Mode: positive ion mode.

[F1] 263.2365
57.0703:129[C4H9+] 67.0545:407[C5H7+] 69.0701:92[C5H9+] 81.0699:634[C6H9+] 83.0855:105[C6H11+] 93.0698:112[C7H9+] 95.0855:902[C7H11+] 105.0704:71[C8H9+] 107.0852:78[C8H11+] 109.1009:552[C8H13+] 119.0856:78[C9H11+] 121.1009:287[C9H13+] 123.1167:250[C9H15+] 133.1011:287[C10H13+] 135.1169:76[C10H15+] 137.1323:94[C10H17+] 147.1165:108[C11H15+] 149.1329:108[C11H17+] 161.1321:120[C12H17+] 175.1492:95 245.2264:570[C18H29+ loss of H2O] 263.2367:999[C18H31O+ precursor]
Annotation: Composition C18H31O+; not identified further. It comes off at 7.1 min.

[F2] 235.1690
57.0704:219[C4H9+] 67.0546:16[C5H7+] 81.0701:57[C6H9+] 95.0854:31[C7H11+] 123.1165:17[C9H15+] 135.1169:12[C10H15+] 179.1066:293[C11H15O2+ loss of C4H8] 193.9305:30 211.9409:26 217.1956:20 235.1693:999[C15H23O2+ precursor]
Annotation: Composition C15H23O2+; not identified further. It comes off at 6.3 min.

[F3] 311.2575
57.0339:67[C3H5O+] 57.0704:999[C4H9+] 58.9444:55 67.0545:122[C5H7+] 69.0702:133[C5H9+] 81.0700:667[C6H9+] 85.0647:106[C5H9O+] 95.0855:676[C7H11+] 109.1013:825[C8H13+] 123.1169:455[C9H15+] 135.1157:93 137.1320:133[C10H17+] 169.1223:175[C10H17O2+] 279.2307:519
Annotation: Composition C19H35O3+; not identified further. It comes off at 7.7 min.

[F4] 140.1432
55.0547:30[C4H7+ loss of C5H11N] 58.0656:41[C3H8N+ loss of C6H10] 81.0701:16[C6H9+ loss of C3H9N] 83.0857:397[C6H11+ loss of C3H7N] 84.0809:134[C5H10N+ loss of C4H8] 116.9719:49 123.1168:131[C9H15+ loss of NH3] 140.1434:999[C9H18N+ precursor]
Annotation: Composition C9H18N+; not identified further. It comes off at 8.6 min.

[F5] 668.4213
57.0705:69[C4H9+] 88.9846:48 89.0597:303[C4H9O2+] 111.0440:105[C6H7O2+] 145.1223:225[C8H17O2+] 155.0701:999[C8H11O3+] 163.1327:134[C8H19O3+] 173.0803:127[C8H13O4+] 217.1067:130[C10H17O5+] 375.2408:69 433.2044:270 447.1480:67 649.9691:85 665.0239:78
Annotation: C32H62NO13+; most likely C32H58O13 as [M+NH4]+. No structure assigned. It comes off at 6.8 min.
Possible structures for C32H58O13 [M+NH4]+ (probability): CCCCOCCOCCOC(=O)CCCCC(=O)OCCOCCOC(=O)CCCCC(=O)OCCOCCOCCCC (in silico) (20%); something else (80%)

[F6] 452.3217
55.0547:59[C4H7+] 57.0703:80[C4H9+] 89.0597:869[C4H9O2+] 101.0962:84[C6H13O+] 106.8995:57 107.0701:111[C4H11O3+] 111.0439:61[C6H7O2+] 145.1223:581[C8H17O2+] 155.0704:876[C8H11O3+] 157.0860:202[C8H13O3+] 163.1330:999[C8H19O3+] 173.0808:128[C8H13O4+] 217.1066:293[C10H17O5+] 251.7811:51 255.1590:112 261.1328:69 317.1957:267 337.3814:59
Annotation: [M+NH4]+ of C22H42O8: Bis[2-(2-butoxyethoxy)ethyl] hexandioate, CCCCOCCOCCOC(=O)CCCCC(=O)OCCOCCOCCCC, or an isomer much like it. It comes off at 8.6 min.
Possible structures for C22H42O8 [M+NH4]+ (probability): Bis[2-(2-butoxyethoxy)ethyl] hexandioate, CCCCOCCOCCOC(=O)CCCCC(=O)OCCOCCOCCCC (45%); bis[2-(2-butoxyethoxy)ethyl] 2-propylpropanedioate, CCCCOCCOCCOC(=O)C(CCC)C(=O)OCCOCCOCCCC (3%); something else (52%)

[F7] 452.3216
55.0546:61[C4H7+] 57.0702:81[C4H9+] 89.0599:924[C4H9O2+] 101.0962:113[C6H13O+] 107.0704:254[C4H11O3+] 111.0442:207[C6H7O2+] 145.1227:671[C8H17O2+] 155.0703:938[C8H11O3+] 157.0861:198[C8H13O3+] 163.1329:999[C8H19O3+] 173.0814:166[C8H13O4+] 217.1071:217[C10H17O5+] 255.1599:64 261.1338:68 273.1701:69 317.1955:483
Annotation: [M+NH4]+ of C22H42O8: Bis[2-(2-butoxyethoxy)ethyl] hexandioate, CCCCOCCOCCOC(=O)CCCCC(=O)OCCOCCOCCCC, or an isomer much like it. It comes off at 9.1 min.
Possible structures for C22H42O8 [M+NH4]+ (probability): Bis[2-(2-butoxyethoxy)ethyl] hexandioate, CCCCOCCOCCOC(=O)CCCCC(=O)OCCOCCOCCCC (45%); bis[2-(2-butoxyethoxy)ethyl] 2-propylpropanedioate, CCCCOCCOCCOC(=O)C(CCC)C(=O)OCCOCCOCCCC (3%); something else (52%)

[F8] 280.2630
55.0547:108[C4H7+] 57.0703:236[C4H9+] 67.0546:469[C5H7+] 69.0702:498[C5H9+] 71.0858:221[C5H11+] 81.0700:873[C6H9+] 83.0856:465[C6H11+] 85.1012:99[C6H13+] 95.0854:999[C7H11+] 97.1013:345[C7H13+] 109.1012:759[C8H13+] 123.1169:281[C9H15+] 133.1010:190[C10H13+] 135.1165:189[C10H15+] 137.1326:207[C10H17+] 147.1167:187[C11H15+] 161.1330:181 163.1485:114[C12H19+] 175.1478:99 245.2259:286[C18H29+ loss of H2O + NH3] 263.2368:320[C18H31O+ loss of NH3] 280.2628:305[C18H34NO+ precursor]
Annotation: Composition C18H34NO+; not identified further. Likely class: Fatty Acyls. It comes off at 7.3 min.

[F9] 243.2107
81.0700:71[C6H9+] 90.0101:40 95.0857:84[C7H11+] 107.0858:59[C8H11+] 109.1006:91[C8H13+] 121.1009:48[C9H13+] 133.1010:72[C10H13+] 135.0987:47 135.1167:81[C10H15+] 145.1021:61[C11H13+ loss of C7H14] 147.1167:185[C11H15+ loss of C7H12] 149.1319:171[C11H17+ loss of C7H10] 159.1170:79[C12H15+ loss of C6H12] 161.1325:79[C12H17+ loss of C6H10] 187.1481:177[C14H19+ loss of C4H8] 201.1644:56[C15H21+ loss of C3H6] 203.8250:46 243.2103:999[C18H27+ precursor]
Annotation: Composition C18H27+; not identified further. It comes off at 5.8 min.

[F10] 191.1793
83.0858:90[C6H11+] 91.0542:40[C7H7+] 105.9629:72 107.0855:214[C8H11+ loss of C6H12] 109.1010:45[C8H13+ loss of C6H10] 121.1011:365[C9H13+ loss of C5H10] 131.0847:50 135.1168:999[C10H15+ loss of C4H8] 139.9819:63 149.1323:149[C11H17+ loss of C3H6] 149.9405:300 150.0272:68 150.9349:46 167.9512:393 167.9768:151 191.1794:537[C14H23+ precursor]
Annotation: Composition C14H23+; not identified further. It comes off at 5.3 min.
Possible structures for C14H24O [M+H-H2O]+ (probability): CC(C)=CC1(O)C2(C)CCC(C2)C1(C)C (8%); 2-methyl-4-(2,6,6-trimethylcyclohexen-1-yl)but-3-en-2-ol, CC1=C(C=CC(C)(C)O)C(C)(C)CCC1 (4%); 1,2,3,3,5,6-hexamethylbicyclo[2.2.2]oct-5-en-2-ol, CC1=C(C)C2(C)CCC1C(C)(C)C2(C)O (3%); something else (85%)

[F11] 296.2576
57.0704:999[C4H9+] 67.0544:250[C5H7+] 69.0701:88[C5H9+] 81.0700:223[C6H9+] 83.0856:94[C6H11+] 93.0698:70[C7H9+] 95.0856:342[C7H11+] 97.1013:64[C7H13+] 107.0852:69[C8H11+] 109.1010:445[C8H13+] 119.0858:77[C9H11+] 121.1013:64[C9H13+] 123.1168:77[C9H15+] 127.1117:708[C8H15O+] 135.1163:331[C10H15+] 153.1274:74[C10H17O+] 169.1222:286[C10H17O2+] 218.8679:165 261.2200:80 272.8528:60 279.2319:384[C18H31O2+ loss of NH3] 296.2595:94[C18H34NO2+ precursor]
Annotation: Composition C18H34NO2+; not identified further. It comes off at 6.2 min.

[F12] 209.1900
57.0703:115[C4H9+] 69.0701:35[C5H9+] 83.0494:33[C5H7O+] 83.0856:129[C6H11+] 84.9598:42 85.1014:208[C6H13+] 95.0855:224[C7H11+] 97.0649:30[C6H9O+] 97.1013:31[C7H13+] 107.0854:120[C8H11+] 109.1012:117[C8H13+] 111.0807:75[C7H11O+ loss of C7H14] 117.9595:141 121.1007:73[C9H13+ loss of C5H12O] 125.0961:195[C8H13O+ loss of C6H12] 135.1167:256[C10H15+ loss of C4H10O] 139.1109:28[C9H15O+ loss of C5H10] 149.1326:28[C11H17+ loss of C3H8O] 153.1275:112[C10H17O+ loss of C4H8] 167.1434:46[C11H19O+ loss of C3H6] 191.1791:49[C14H23+ loss of H2O] 209.1899:999[C14H25O+ precursor]
Annotation: Composition C14H25O+; not identified further. It comes off at 5.3 min.
Possible structures for C14H26O2 [M+H-H2O]+ (probability): 2,4,7,9-Tetramethyl-5-decyne-4,7-diol, CC(C)CC(C)(O)C#CC(C)(O)CC(C)C (30%); something else (70%)

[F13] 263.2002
67.0546:245[C5H7+] 69.0701:225[C5H9+] 79.0544:296[C6H7+] 81.0700:364[C6H9+] 91.0542:446[C7H7+] 93.0699:723[C7H9+] 95.0854:235[C7H11+] 105.0699:525[C8H9+] 107.0854:301[C8H11+] 119.0855:608[C9H11+] 121.1011:410[C9H13+] 133.1010:555[C10H13+] 135.1167:279[C10H15+] 147.1168:469[C11H15+] 149.1325:201[C11H17+] 161.0960:293[C11H13O+] 161.1326:335[C12H17+] 175.1116:334[C12H15O+ loss of C5H12O] 193.1224:249[C12H17O2+ loss of C5H10] 203.1793:259[C15H23+ loss of C2H4O2] 245.1901:223[C17H25O+ loss of H2O] 263.2009:999[C17H27O2+ precursor]
Annotation: Composition C17H27O2+; not identified further. It comes off at 5.8 min.

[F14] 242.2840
50.9526:18 57.0703:186[C4H9+] 71.0858:230[C5H11+] 85.0810:23 130.1589:59[C8H20N+] 242.2843:999[C16H36N+ precursor]
Annotation: Composition C16H36N+; not identified further. Likely class: Organonitrogen compounds. It comes off at 5.4 min.

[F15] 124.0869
64.9276:13 72.9373:5 79.0544:7 83.0605:60[C4H7N2+ loss of C2H3N] 84.0446:16 84.0556:9[C3H6N3+ loss of C3H4] 106.0651:16 107.0604:36[C6H7N2+ loss of NH3] 116.9721:20 124.0869:999[C6H10N3+ precursor]
Annotation: Composition C6H10N3+; not identified further. It comes off at 8.9 min.

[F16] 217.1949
57.0470:46 91.0542:80[C7H7+] 95.0860:76[C7H11+] 107.0853:61[C8H11+] 119.0860:76[C9H11+ loss of C7H14] 121.1012:117[C9H13+ loss of C7H12] 133.1010:229[C10H13+ loss of C6H12] 134.9284:56 147.1168:208[C11H15+ loss of C5H10] 149.1325:52[C11H17+ loss of C5H8] 151.9378:226 152.9402:134 152.9647:228 153.9369:100 155.0701:80 161.1328:120[C12H17+ loss of C4H8] 199.9393:52 217.1951:999[C16H25+ precursor]
Annotation: Composition C16H25+; not identified further. It comes off at 6.4 min.

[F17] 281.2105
54.0648:32 55.0547:36[C4H7+] 67.0546:56[C5H7+] 69.0701:63[C5H9+] 71.0494:46[C4H7O+] 81.0700:238[C6H9+] 83.0857:45[C6H11+] 93.0704:56[C7H9+] 95.0854:325[C7H11+] 109.1012:91[C8H13+] 112.0747:45 119.0854:42[C9H11+] 121.1012:53[C9H13+] 140.9400:40 149.1331:69[C11H17+] 204.1812:41 239.2009:54[C15H27O2+ loss of C2H2O] 253.2163:74[C16H29O2+ loss of CO] 281.2112:999[C17H29O3+ precursor]
Annotation: Composition C17H29O3+; not identified further. It comes off at 5.4 min.

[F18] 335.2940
55.0174:58[C3H3O+] 57.0702:105[C4H9+] 59.0397:58 59.0488:49[C3H7O+] 67.0545:357[C5H7+] 69.0700:102[C5H9+] 71.8790:55 75.9848:55 81.0699:700[C6H9+] 83.0857:84[C6H11+] 93.0699:74[C7H9+] 95.0855:893[C7H11+] 97.1012:126[C7H13+] 109.1011:999[C8H13+] 113.8483:64 123.1165:417[C9H15+] 137.1327:149[C10H17+] 335.2964:655[C22H39O2+ precursor]
Annotation: Composition C22H39O2+; not identified further. It comes off at 7.3 min.

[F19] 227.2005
55.0547:137[C4H7+] 57.0704:33[C4H9+] 67.0546:182[C5H7+] 69.0702:191[C5H9+] 71.0495:66[C4H7O+] 79.0544:33[C6H7+] 81.0700:296[C6H9+] 83.0857:266[C6H11+] 85.0645:39[C5H9O+] 93.0698:146[C7H9+] 95.0854:668[C7H11+] 96.0889:39 97.1011:131[C7H13+] 107.0854:133[C8H11+] 109.1011:558[C8H13+] 121.1014:145[C9H13+] 123.1173:32[C9H15+] 135.1166:246 149.1324:123[C11H17+ loss of C3H10O2] 163.8884:29 191.1786:43[C14H23+ loss of 2 H2O] 227.2003:999[C14H27O2+ precursor]
Annotation: C14H27O2+; most likely C14H26O2 as [M+H]+. No structure assigned. It comes off at 5.8 min.
Possible structures for C14H26O2 [M+H]+ (probability): oxacyclopentadecan-8-one, O=C1CCCCCCCOCCCCCC1 (6%); 14-hydroxytetradec-9-en-2-one, CC(=O)CCCCCCC=CCCCCO (5%); tetradeca-5,9-diene-1,14-diol, OCCCCC=CCCC=CCCCCO (4%); something else (85%)

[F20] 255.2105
81.0702:40[C6H9+] 83.0853:24[C6H11+] 95.0856:82[C7H11+] 109.1010:23[C8H13+] 121.1011:36[C9H13+] 123.1165:31[C9H15+] 131.0857:29[C10H11+] 135.1157:20 145.1011:38[C11H13+] 147.1170:36[C11H15+] 157.1015:21[C12H13+ loss of C7H14] 159.1163:62[C12H15+ loss of C7H12] 171.1169:72[C13H15+ loss of C6H12] 173.1325:104[C13H17+ loss of C6H10] 185.1329:64[C14H17+ loss of C5H10] 195.1385:24 199.1481:123[C15H19+ loss of C4H8] 212.1558:34[C16H20+•] 213.1641:61[C16H21+ loss of C3H6] 237.1855:20 240.1858:68 255.2108:999[C19H27+ precursor]
Annotation: Composition C19H27+; not identified further. It comes off at 5.5 min.
Possible structures (probability): CC(C)C1=C2C3=CC=CCC(O)C3(C)CCC2(C)CC1 as [M+H-H2O]+ (6%); CC12CCCCC1=CC=C1C2=CCC2(C)CCCC12 as [M+H]+ (5%); C=C1CCCC2(C)c3ccc(C(C)C)cc3CCC12 as [M+H]+ (3%); something else (86%)

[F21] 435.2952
55.0547:100[C4H7+] 57.0703:211[C4H9+] 83.0858:43[C6H11+] 89.0597:999[C4H9O2+] 101.0960:142[C6H13O+] 107.0702:223[C4H11O3+] 111.0442:182[C6H7O2+] 145.1223:390[C8H17O2+] 155.0702:996[C8H11O3+] 157.0860:163[C8H13O3+] 163.1330:515[C8H19O3+] 173.0807:125[C8H13O4+] 217.1074:140[C10H17O5+] 261.1322:44 317.1981:148
Annotation: Bis[2-(2-butoxyethoxy)ethyl] hexandioate, C22H42O8, [M+H]+, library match (level 2). SMILES CCCCOCCOCCOC(=O)CCCCC(=O)OCCOCCOCCCC. It comes off at 6.4 min.

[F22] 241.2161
55.0547:142[C4H7+] 57.0339:25[C3H5O+] 65.9144:25 67.0546:269[C5H7+] 69.0702:221[C5H9+] 71.0494:147[C4H7O+] 79.0546:32[C6H7+] 81.0700:406[C6H9+] 83.0857:206[C6H11+] 85.0646:34[C5H9O+] 93.0700:163[C7H9+] 95.0855:347[C7H11+] 97.1011:156[C7H13+] 107.0855:122[C8H11+] 109.1013:396[C8H13+] 121.1013:135[C9H13+] 123.1168:228[C9H15+] 135.1167:157 149.1321:122 163.1476:57[C12H19+ loss of C3H10O2] 205.1959:49[C15H25+ loss of 2 H2O] 241.2162:999[C15H29O2+ precursor]
Annotation: Composition C15H29O2+; not identified further. It comes off at 6.3 min.

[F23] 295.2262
57.0339:92[C3H5O+] 67.0546:148[C5H7+] 69.0702:100[C5H9+] 79.0543:109[C6H7+] 81.0700:194[C6H9+] 83.0856:97[C6H11+] 85.0649:66[C5H9O+] 93.0700:96[C7H9+] 95.0855:242[C7H11+] 107.0855:136[C8H11+] 109.0648:181[C7H9O+] 109.1011:104[C8H13+] 111.0802:74[C7H11O+] 119.0854:78[C9H11+] 121.1010:137[C9H13+] 123.0805:102[C8H11O+] 135.1166:79[C10H15+] 277.2159:999[C18H29O2+ loss of H2O] 278.2194:76 295.2261:743[C18H31O3+ precursor]
Annotation: Composition C18H31O3+; not identified further. It comes off at 5.9 min.

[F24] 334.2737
58.0648:18[C3H8N+] 84.9845:22 104.9444:19 111.1162:22[C8H15+] 222.8954:22 274.3215:22 316.2633:330[C21H34NO+ loss of H2O] 334.2737:999[C21H36NO2+ precursor]
Annotation: Composition C21H36NO2+; not identified further. It comes off at 5.2 min.

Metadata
Sample origin: Rattus norvegicus
MS platform: Q Exactive
Study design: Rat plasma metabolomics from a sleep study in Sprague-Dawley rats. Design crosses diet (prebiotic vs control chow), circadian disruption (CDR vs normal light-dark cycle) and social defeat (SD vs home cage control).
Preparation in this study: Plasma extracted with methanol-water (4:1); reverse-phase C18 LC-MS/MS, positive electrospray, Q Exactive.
Sample: material: blood plasma; method: C18 reverse phase, positive mode, Q Exactive; latitude and longitude as deposited: 40.10 N, 102.50 W; strain: Sprague-Dawley; light cycle: normal light-dark; treatment: control diet; extract: methanol-water (4:1); time: day 60
Project: ONR Primary - Rat - plasma
Repository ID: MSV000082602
